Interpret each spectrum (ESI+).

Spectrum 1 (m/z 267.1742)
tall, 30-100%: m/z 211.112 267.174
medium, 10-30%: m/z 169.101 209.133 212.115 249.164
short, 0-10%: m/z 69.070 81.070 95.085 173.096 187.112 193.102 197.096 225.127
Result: The ion is C19H23O+. (p = 0.99). It comes off at 3.3 min.
Peak assignments: 267.174 = C19H23O+ precursor | 249.164 = C19H21+ (H2O lost) | 225.127 = C16H17O+ (C3H6 lost) | 211.112 = C15H15O+ (C4H8 lost) | 209.133 = C16H17+ (C3H6O lost) | 197.096 = C14H13O+ (C5H10 lost) | 193.102 = C15H13+ (C4H10O lost) | 187.112 = C13H15O+ (C6H8 lost) | 173.096 = C12H13O+ (C7H10 lost) | 169.101 = C13H13+ (C6H10O lost) | 95.085 = C7H11+ | 81.070 = C6H9+ | 69.070 = C5H9+

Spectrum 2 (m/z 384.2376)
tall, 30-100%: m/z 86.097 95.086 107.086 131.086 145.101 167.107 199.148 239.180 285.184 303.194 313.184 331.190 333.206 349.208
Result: The ion is C20H34NO6+. (p = 0.98). It comes off at 3.1 min.
Peak assignments: 331.190 = C20H27O4+ (2 H2O + NH3 lost) | 303.194 = C19H27O3+ (CH7NO3 lost) | 285.184 = C19H25O2+ (CH9NO4 lost) | 239.180 = C18H23+ | 199.148 = C15H19+ | 167.107 = C10H15O2+ | 145.101 = C11H13+ | 131.086 = C10H11+ | 107.086 = C8H11+ | 95.086 = C7H11+

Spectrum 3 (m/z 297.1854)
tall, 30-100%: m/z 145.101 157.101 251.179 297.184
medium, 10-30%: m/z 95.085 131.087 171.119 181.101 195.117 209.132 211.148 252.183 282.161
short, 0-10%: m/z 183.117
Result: The ion is C20H25O2+. (p = 1.00). It comes off at 3.4 min.
Peak assignments: 297.184 = C20H25O2+ precursor | 282.161 = C19H22O2+• | 251.179 = C19H23+ (CH2O2 lost) | 211.148 = C16H19+ (C4H6O2 lost) | 209.132 = C16H17+ (C4H8O2 lost) | 195.117 = C15H15+ | 183.117 = C14H15+ | 181.101 = C14H13+ | 157.101 = C12H13+ | 145.101 = C11H13+ | 95.085 = C7H11+
Ranked candidates: 19% CC(C)(O)c1ccc2c(c1)C(O)CC1C(C)(C(=O)O)CCCC21C as [M+H-2H2O]+ | 5% C=C(C)c1ccc2c(c1)C=CC1C(C)(C(=O)O)CCCC21C as [M+H]+ | 76% something else

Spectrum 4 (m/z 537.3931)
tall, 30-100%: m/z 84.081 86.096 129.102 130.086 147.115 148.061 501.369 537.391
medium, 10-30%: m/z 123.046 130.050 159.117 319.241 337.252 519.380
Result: Best ion formula, uncertain: C30H53N2O6+. (p = 0.55). It comes off at 3.5 min.
Peak assignments: 537.391 = C30H53N2O6+ precursor | 519.380 = C30H51N2O5+ (H2O lost) | 501.369 = C30H49N2O4+ (2 H2O lost) | 159.117 = C12H15+ | 148.061 = C5H10NO4+ | 130.086 = C6H12NO2+ | 130.050 = C5H8NO3+ | 129.102 = C6H13N2O+ | 86.096 = C5H12N+ | 84.081 = C5H10N+
Ranked candidates for C30H52N2O6 [M+H]+: 7% Lys-CA, CC(CCC(=O)NC(CCCCN)C(=O)O)C1CCC2C3C(O)CC4CC(O)CCC4(C)C3CC(O)C12C | 7% Lys-bMCA, CC(CCC(=O)NC(CCCCN)C(=O)O)C1CCC2C3C(O)C(O)C4CC(O)CCC4(C)C3CCC12C (in silico) | 86% something else

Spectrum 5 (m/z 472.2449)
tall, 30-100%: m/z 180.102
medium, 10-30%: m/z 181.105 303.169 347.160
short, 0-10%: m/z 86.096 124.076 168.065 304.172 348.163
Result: Unassigned. It comes off at 3.3 min.

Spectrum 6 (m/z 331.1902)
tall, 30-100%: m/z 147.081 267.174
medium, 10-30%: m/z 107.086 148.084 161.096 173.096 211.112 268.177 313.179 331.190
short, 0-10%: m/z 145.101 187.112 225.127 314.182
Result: The ion is C20H27O4+. (p = 1.00). It comes off at 3.1 min.
Peak assignments: 331.190 = C20H27O4+ precursor | 313.179 = C20H25O3+ (H2O lost) | 267.174 = C19H23O+ (CH2O2 + H2O lost) | 225.127 = C16H17O+ | 211.112 = C15H15O+ | 187.112 = C13H15O+ | 173.096 = C12H13O+ | 161.096 = C11H13O+ | 147.081 = C10H11O+ | 145.101 = C11H13+ | 107.086 = C8H11+

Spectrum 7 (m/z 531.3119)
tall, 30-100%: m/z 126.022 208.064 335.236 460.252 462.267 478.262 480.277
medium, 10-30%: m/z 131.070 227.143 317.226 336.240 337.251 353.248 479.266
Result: Ion C26H47N2O7S+, likely [M+NH4]+ of C26H43NO7S; structure open. Class: Steroids and steroid derivatives. (p = 0.93). It comes off at 3.1 min.
Peak assignments: 478.262 = C26H40NO5S+ (2 H2O + NH3 lost) | 460.252 = C26H38NO4S+ (H9NO3 lost) | 227.143 = C16H19O+ | 208.064 = C7H14NO4S+ | 131.070 = C6H11O3+ | 126.022 = C2H8NO3S+
Ranked candidates for C26H43NO7S [M+NH4]+: 44% 7-oxo-taurodeoxycholate, CC(CCC(=O)NCCS(=O)(=O)O)C1CCC2C3C(=O)CC4CC(O)CCC4(C)C3CC(O)C12C | 56% something else

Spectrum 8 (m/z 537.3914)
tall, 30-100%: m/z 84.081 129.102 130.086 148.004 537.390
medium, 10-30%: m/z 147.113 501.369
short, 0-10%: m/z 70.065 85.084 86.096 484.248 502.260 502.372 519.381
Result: Ion C30H53N2O6+, likely [M+H]+ of C30H52N2O6; structure open. Class: Steroids and steroid derivatives. (p = 0.97). It comes off at 3.2 min.
Peak assignments: 537.390 = C30H53N2O6+ precursor | 519.381 = C30H51N2O5+ (H2O lost) | 501.369 = C30H49N2O4+ (2 H2O lost) | 147.113 = C6H15N2O2+ | 130.086 = C6H12NO2+ | 129.102 = C6H13N2O+ | 86.096 = C5H12N+ | 84.081 = C5H10N+ | 70.065 = C4H8N+
Ranked candidates for C30H52N2O6 [M+H]+: 7% Lys-bMCA, CC(CCC(=O)NC(CCCCN)C(=O)O)C1CCC2C3C(O)C(O)C4CC(O)CCC4(C)C3CCC12C (in silico) | 5% Lys-CA, CC(CCC(=O)NC(CCCCN)C(=O)O)C1CCC2C3C(O)CC4CC(O)CCC4(C)C3CC(O)C12C | 88% something else

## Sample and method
Organism or sample type: Mus musculus
Instrument: Q-Exactive
Preparation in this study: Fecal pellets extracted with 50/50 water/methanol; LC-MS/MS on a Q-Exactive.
Sample metadata: time: collection 13; extract: 50/50 water/methanol; treatment: intermittent hypoxia (IHH); medium: high-fat diet; material: feces; latitude and longitude as deposited: 32.84 N, 117.26 W; cage: 2; genotype: LDLR knockout; dose: 8 weeks; setting: In chamber
Data set: Mouse Fecal Metabolites
Repository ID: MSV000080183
